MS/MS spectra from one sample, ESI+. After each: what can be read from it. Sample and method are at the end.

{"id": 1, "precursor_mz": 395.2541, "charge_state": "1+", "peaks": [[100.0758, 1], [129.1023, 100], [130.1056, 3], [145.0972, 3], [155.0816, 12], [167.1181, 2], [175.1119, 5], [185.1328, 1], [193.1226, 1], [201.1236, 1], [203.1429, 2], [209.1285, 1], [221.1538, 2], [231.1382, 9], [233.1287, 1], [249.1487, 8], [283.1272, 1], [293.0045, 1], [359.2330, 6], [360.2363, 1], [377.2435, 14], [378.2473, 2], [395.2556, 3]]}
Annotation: Ion C21H35N2O5+, likely [M+H]+ of C21H34N2O5; structure open. Estimated probability 0.71. Eluted at 193 s.
Peaks:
- 129.1023: C6H13N2O+
- 155.0816: C7H11N2O2+
- 175.1119: C12H15O+
- 231.1382: C15H19O2+
- 249.1487: C15H21O3+
- 359.2330: C21H31N2O3+ loss of 2 H2O
- 377.2435: C21H33N2O4+ loss of H2O
- 395.2556: C21H35N2O5+ (precursor)
Possible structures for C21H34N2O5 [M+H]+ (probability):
- CC(=CC(=O)NC(CCCCN)C(=O)O)CCC1(O)C(C)=CC(=O)CC1(C)C, p=18%
- something else, p=82%

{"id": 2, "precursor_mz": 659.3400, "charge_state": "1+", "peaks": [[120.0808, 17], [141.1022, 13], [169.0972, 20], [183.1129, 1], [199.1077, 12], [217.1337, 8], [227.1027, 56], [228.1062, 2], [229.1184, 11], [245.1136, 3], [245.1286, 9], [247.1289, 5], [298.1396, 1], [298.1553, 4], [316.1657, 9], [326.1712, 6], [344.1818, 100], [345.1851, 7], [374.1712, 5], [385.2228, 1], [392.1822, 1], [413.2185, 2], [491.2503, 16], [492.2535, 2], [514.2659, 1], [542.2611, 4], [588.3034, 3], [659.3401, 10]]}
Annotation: Ion C32H47N6O9+, likely [M+H]+ of C32H46N6O9; structure open. Class: Carboxylic acids and derivatives. Estimated probability 1.00. Eluted at 193 s.
Peaks:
- 120.0808: C8H10N+
- 141.1022: C7H13N2O+
- 169.0972: C8H13N2O2+
- 199.1077: C9H15N2O3+
- 217.1337: C13H17N2O+
- 245.1286: C14H17N2O2+
- 298.1553: C17H20N3O2+
- 316.1657: C17H22N3O3+
- 326.1712: C15H24N3O5+
- 344.1818: C15H26N3O6+
- 374.1712: C19H24N3O5+
- 491.2503: C24H35N4O7+
- 659.3401: C32H47N6O9+ (precursor)
Possible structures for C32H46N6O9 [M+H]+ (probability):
- CC(N)C(=O)N1CCCC1C(=O)NC(Cc1ccccc1)C(=O)N1CCCC1C(=O)NC(CCC(=O)O)C(=O)NC(C(=O)O)C(C)C (in silico), p=23%
- something else, p=77%

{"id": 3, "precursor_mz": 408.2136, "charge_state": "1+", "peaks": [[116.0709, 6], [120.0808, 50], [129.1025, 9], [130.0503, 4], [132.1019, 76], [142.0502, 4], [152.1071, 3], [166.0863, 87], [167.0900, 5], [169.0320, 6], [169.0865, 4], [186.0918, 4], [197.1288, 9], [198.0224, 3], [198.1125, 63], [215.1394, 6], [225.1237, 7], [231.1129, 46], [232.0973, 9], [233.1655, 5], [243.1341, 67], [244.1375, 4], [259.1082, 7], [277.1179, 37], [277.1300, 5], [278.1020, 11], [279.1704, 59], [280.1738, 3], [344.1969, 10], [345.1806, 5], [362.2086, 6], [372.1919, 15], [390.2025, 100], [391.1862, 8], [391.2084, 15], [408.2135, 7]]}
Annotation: Ion C20H30N3O6+, likely [M+H]+ of C20H29N3O6; structure open. Class: Carboxylic acids and derivatives. Estimated probability 1.00. Eluted at 192 s.
Peaks:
- 116.0709: C5H10NO2+
- 120.0808: C8H10N+
- 129.1025: C6H13N2O+
- 130.0503: C5H8NO3+
- 132.1019: C6H14NO2+
- 166.0863: C9H12NO2+
- 186.0918: C12H12NO+
- 197.1288: C10H17N2O2+
- 198.1125: C10H16NO3+
- 215.1394: C10H19N2O3+
- 225.1237: C11H17N2O3+
- 231.1129: C13H15N2O2+
- 232.0973: C13H14NO3+
- 233.1655: C14H21N2O+
- 243.1341: C11H19N2O4+
- 259.1082: C14H15N2O3+
- 277.1179: C14H17N2O4+
- 278.1020: C14H16NO5+
- 279.1704: C15H23N2O3+
- 344.1969: C19H26N3O3+ loss of CH2O2 + H2O
- 345.1806: C19H25N2O4+ loss of CH5NO2
- 362.2086: C19H28N3O4+ loss of CH2O2
- 372.1919: C20H26N3O4+ loss of 2 H2O
- 390.2025: C20H28N3O5+ loss of H2O
- 391.1862: C20H27N2O6+ loss of NH3
- 408.2135: C20H30N3O6+ (precursor)
Possible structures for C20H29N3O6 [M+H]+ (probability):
- CC(C)CC(NC(=O)CCC(N)C(=O)NC(Cc1ccccc1)C(=O)O)C(=O)O (in silico), p=9%
- CCC(C)C(NC(=O)CCC(N)C(=O)O)C(=O)NC(Cc1ccccc1)C(=O)O, p=6%
- something else, p=85%

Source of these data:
Organism: Streptomyces sp.
Acquired on: Q Exactive
Preparation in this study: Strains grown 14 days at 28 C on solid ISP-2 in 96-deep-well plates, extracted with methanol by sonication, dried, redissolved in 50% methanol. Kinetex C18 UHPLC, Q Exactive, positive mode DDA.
Material: culture extract
Medium: ISP-2 agar
Method: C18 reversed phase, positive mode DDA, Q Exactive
Extract: methanol
Time: 14 days
Data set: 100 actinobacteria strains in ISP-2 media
Keywords: Streptomyces, Natural Products, Actinobacteria
MassIVE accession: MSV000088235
